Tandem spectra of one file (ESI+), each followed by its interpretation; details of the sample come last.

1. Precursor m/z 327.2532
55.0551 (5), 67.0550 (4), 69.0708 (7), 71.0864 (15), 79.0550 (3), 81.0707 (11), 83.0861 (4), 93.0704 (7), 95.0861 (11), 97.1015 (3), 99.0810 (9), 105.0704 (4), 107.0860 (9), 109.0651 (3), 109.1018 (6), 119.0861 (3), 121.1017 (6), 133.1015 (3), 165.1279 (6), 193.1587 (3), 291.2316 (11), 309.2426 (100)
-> Main product ions: 309.2426 C19H33O3+, 291.2316 C19H31O2+, 95.0861 C7H11+, 81.0707 C6H9+. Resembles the [M+H]+ spectrum of FA 18:2;O (m/z 297.2424); the precursor differs by +CH2O. So [M+H]+ of C19H34O4. The formula is firmer than the structure. Collision energy 27.5.

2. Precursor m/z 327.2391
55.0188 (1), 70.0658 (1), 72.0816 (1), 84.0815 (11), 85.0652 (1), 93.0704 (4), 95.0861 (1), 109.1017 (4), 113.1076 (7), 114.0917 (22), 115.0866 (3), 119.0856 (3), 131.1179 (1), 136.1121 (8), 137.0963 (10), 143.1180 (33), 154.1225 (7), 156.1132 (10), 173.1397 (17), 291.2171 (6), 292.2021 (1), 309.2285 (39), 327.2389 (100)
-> Assigned ions: 309.2285 C16H29N4O2+, 143.1180 C7H15N2O+. C16H31N4O3+; most likely C16H30N4O3 as [M+H]+. No structure assigned. Collision energy 27.5.

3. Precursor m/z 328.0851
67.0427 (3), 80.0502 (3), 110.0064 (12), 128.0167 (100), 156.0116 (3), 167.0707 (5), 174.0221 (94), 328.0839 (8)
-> Main product ions: 174.0221 C6H8NO3S+, 128.0167 C5H6NOS+, 110.0064 C5H4NS+. Tentative composition C14H18NO6S+. Collision energy 27.5.
Candidates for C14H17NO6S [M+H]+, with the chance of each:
  COc1cc(C2SCC(C(=O)O)N2C(C)=O)cc(OC)c1O (12%)
  other (88%)

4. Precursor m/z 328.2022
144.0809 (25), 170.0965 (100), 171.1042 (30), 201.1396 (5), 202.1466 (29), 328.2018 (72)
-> Main product ions: 201.1396 C13H17N2+, 170.0965 C12H12N+, 144.0809 C10H10N+. C19H26N3O2+; most likely C19H25N3O2 as [M+H]+. No structure assigned. Collision energy 27.5.

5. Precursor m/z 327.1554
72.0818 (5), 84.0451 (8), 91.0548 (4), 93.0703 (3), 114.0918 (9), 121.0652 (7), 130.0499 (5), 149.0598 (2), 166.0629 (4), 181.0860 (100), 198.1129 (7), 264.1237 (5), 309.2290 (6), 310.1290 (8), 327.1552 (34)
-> Fragment formulas: 310.1290 C15H20NO6+, 181.0860 C10H13O3+, 114.0918 C6H12NO+, 84.0451 C4H6NO+. The ion is C15H23N2O6+. Likely class: Carboxylic acids and derivatives. Collision energy 27.5.

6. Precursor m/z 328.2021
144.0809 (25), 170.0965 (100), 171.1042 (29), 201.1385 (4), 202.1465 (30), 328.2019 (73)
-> Peaks explained: 170.0965 C12H12N+, 144.0809 C10H10N+. C19H26N3O2+; most likely C19H25N3O2 as [M+H]+. No structure assigned. Collision energy 27.5.

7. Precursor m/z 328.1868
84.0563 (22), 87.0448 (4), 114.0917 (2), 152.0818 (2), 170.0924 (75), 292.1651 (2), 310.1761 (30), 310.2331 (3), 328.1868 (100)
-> Fragments: 310.1761 C15H24N3O4+, 170.0924 C7H12N3O2+, 87.0448 C4H7O2+, 84.0563 C3H6N3+. C15H26N3O5+; most likely C15H25N3O5 as [M+H]+. No structure assigned. Collision energy 27.5.

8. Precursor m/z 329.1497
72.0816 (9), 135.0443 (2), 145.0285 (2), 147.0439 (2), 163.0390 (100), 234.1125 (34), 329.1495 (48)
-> Assigned ions: 234.1125 C13H16NO3+, 163.0390 C9H7O3+. C18H21N2O4+; most likely C18H20N2O4 as [M+H]+. No structure assigned. Collision energy 27.5.
Candidates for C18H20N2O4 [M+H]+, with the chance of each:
  O=Cc1ccn(CCCCNC(=O)C=Cc2ccc(O)c(O)c2)c1 (39%)
  other (61%)

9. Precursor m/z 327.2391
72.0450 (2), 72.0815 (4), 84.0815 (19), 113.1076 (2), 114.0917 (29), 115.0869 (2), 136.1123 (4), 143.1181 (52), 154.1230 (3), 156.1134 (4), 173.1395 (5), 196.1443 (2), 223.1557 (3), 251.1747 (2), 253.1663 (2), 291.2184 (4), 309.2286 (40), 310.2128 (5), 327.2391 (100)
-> Fragments: 310.2128 C16H28N3O3+, 309.2286 C16H29N4O2+, 173.1395 C7H17N4O+, 143.1181 C7H15N2O+, 114.0917 C6H12NO+, 84.0815 C5H10N+. C16H31N4O3+; most likely C16H30N4O3 as [M+H]+. No structure assigned. Collision energy 27.5.

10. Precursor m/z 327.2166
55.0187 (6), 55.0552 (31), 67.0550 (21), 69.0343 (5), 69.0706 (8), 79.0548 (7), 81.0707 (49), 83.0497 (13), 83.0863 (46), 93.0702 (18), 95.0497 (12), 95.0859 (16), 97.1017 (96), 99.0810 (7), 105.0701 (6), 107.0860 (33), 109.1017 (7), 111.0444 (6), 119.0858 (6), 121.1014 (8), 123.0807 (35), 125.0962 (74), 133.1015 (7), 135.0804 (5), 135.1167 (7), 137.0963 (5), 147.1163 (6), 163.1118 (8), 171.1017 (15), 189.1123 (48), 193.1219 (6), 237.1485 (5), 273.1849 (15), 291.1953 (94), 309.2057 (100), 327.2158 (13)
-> Fragment formulas: 309.2057 C18H29O4+, 291.1953 C18H27O3+, 189.1123 C9H17O4+, 125.0962 C8H13O+, 97.1017 C7H13+, 81.0707 C6H9+. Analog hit: FA 18:2;O3 | [M+H-2H2O]+ | delta +34.0055 | +H2O2. That gives C18H31O5+. The link is tentative. Collision energy 27.5.

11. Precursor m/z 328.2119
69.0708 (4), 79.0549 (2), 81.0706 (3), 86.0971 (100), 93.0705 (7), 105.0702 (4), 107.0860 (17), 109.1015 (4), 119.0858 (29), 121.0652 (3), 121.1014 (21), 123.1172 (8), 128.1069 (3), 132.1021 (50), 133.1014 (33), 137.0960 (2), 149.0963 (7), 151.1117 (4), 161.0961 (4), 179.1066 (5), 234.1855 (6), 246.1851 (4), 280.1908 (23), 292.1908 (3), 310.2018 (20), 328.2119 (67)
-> Fragment formulas: 280.1908 C16H26NO3+, 133.1014 C10H13+, 132.1021 C6H14NO2+, 121.1014 C9H13+, 119.0858 C9H11+, 86.0971 C5H12N+. The ion is C17H30NO5+. Likely class: Carboxylic acids and derivatives. Collision energy 27.5.

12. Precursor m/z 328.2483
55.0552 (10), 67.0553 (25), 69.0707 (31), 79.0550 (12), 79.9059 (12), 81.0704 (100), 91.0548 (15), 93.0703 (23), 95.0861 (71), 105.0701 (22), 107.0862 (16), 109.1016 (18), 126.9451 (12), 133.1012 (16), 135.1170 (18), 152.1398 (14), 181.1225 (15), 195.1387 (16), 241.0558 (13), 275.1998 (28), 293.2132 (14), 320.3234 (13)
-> Main product ions: 95.0861 C7H11+, 81.0704 C6H9+, 69.0707 C5H9+, 67.0553 C5H7+. The ion is C18H34NO4+. Collision energy 27.5.

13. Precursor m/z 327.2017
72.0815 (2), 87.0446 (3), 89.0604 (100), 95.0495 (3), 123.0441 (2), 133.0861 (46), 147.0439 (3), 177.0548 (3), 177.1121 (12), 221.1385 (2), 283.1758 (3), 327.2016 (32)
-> Assigned ions: 177.1121 C8H17O4+, 133.0861 C6H13O3+, 89.0604 C4H9O2+. C14H30O8, seen as [M+H]+; assigned to heptaethylene glycol, OCCOCCOCCOCCOCCOCCOCCO. Collision energy 27.5.
Candidates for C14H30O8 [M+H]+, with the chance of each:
  heptaethylene glycol, OCCOCCOCCOCCOCCOCCOCCO (97%)
  other (3%)

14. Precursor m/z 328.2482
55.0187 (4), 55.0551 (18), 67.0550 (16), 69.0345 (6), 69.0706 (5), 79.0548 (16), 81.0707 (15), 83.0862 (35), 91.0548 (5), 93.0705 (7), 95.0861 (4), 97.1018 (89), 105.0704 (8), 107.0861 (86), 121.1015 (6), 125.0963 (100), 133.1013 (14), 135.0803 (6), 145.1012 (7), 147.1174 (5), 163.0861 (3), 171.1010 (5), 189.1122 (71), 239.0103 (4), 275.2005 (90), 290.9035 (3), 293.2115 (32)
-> Fragment formulas: 275.2005 C18H27O2+, 189.1122 C9H17O4+, 125.0963 C8H13O+, 107.0861 C8H11+, 97.1018 C7H13+, 83.0862 C6H11+. C18H34NO4+; most likely C18H30O4 as [M+NH4]+. No structure assigned. Collision energy 27.5.

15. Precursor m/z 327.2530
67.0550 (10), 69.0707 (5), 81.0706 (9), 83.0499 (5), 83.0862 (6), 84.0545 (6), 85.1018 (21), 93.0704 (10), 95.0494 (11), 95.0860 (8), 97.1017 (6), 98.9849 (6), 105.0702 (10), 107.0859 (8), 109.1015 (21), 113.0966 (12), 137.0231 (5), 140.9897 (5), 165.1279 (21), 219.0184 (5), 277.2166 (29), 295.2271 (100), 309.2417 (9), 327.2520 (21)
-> Fragment formulas: 295.2271 C18H31O3+, 277.2166 C18H29O2+. C19H35O4+; most likely C19H34O4 as [M+H]+. No structure assigned. Likely class: Fatty Acyls. Collision energy 27.5.
Candidates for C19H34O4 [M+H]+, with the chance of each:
  methyl 9,12-dioxooctadecanoate, CCCCCCC(=O)CCC(=O)CCCCCCCC(=O)OC (22%)
  methyl 8,11-dioxooctadecanoate, CCCCCCCC(=O)CCC(=O)CCCCCCC(=O)OC (3%)
  other (75%)

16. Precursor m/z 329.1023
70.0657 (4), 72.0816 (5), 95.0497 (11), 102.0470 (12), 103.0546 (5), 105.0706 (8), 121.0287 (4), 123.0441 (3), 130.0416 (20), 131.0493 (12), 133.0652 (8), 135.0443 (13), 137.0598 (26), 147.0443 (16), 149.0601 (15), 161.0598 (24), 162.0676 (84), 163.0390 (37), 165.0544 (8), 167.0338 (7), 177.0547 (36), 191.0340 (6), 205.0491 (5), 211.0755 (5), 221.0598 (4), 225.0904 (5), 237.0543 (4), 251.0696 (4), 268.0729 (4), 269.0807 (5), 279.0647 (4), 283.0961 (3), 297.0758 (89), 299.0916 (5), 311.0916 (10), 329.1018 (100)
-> Fragments: 297.0758 C17H13O5+, 163.0390 C9H7O3+. The ion is C18H17O6+. Collision energy 27.5.

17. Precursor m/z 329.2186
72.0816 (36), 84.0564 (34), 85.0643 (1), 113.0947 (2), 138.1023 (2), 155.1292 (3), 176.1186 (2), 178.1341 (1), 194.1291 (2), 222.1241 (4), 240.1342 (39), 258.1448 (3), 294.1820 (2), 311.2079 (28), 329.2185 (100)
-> Peaks explained: 240.1342 C11H18N3O3+, 72.0816 C4H10N+. C15H29N4O4+; most likely C15H28N4O4 as [M+H]+. No structure assigned. Collision energy 27.5.

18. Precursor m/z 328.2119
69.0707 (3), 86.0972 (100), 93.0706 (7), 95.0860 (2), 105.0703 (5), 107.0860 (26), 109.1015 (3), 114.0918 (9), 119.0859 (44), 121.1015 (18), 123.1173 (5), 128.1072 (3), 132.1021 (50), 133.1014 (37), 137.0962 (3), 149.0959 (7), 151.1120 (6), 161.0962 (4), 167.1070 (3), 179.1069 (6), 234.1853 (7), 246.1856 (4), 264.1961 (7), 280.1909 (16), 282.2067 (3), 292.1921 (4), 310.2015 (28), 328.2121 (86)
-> Assigned ions: 132.1021 C6H14NO2+, 86.0972 C5H12N+. The ion is C17H30NO5+. Likely class: Carboxylic acids and derivatives. Collision energy 27.5.

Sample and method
Organism listed for the study: Selaginella moellendorffii
Instrument: Q Exactive
Data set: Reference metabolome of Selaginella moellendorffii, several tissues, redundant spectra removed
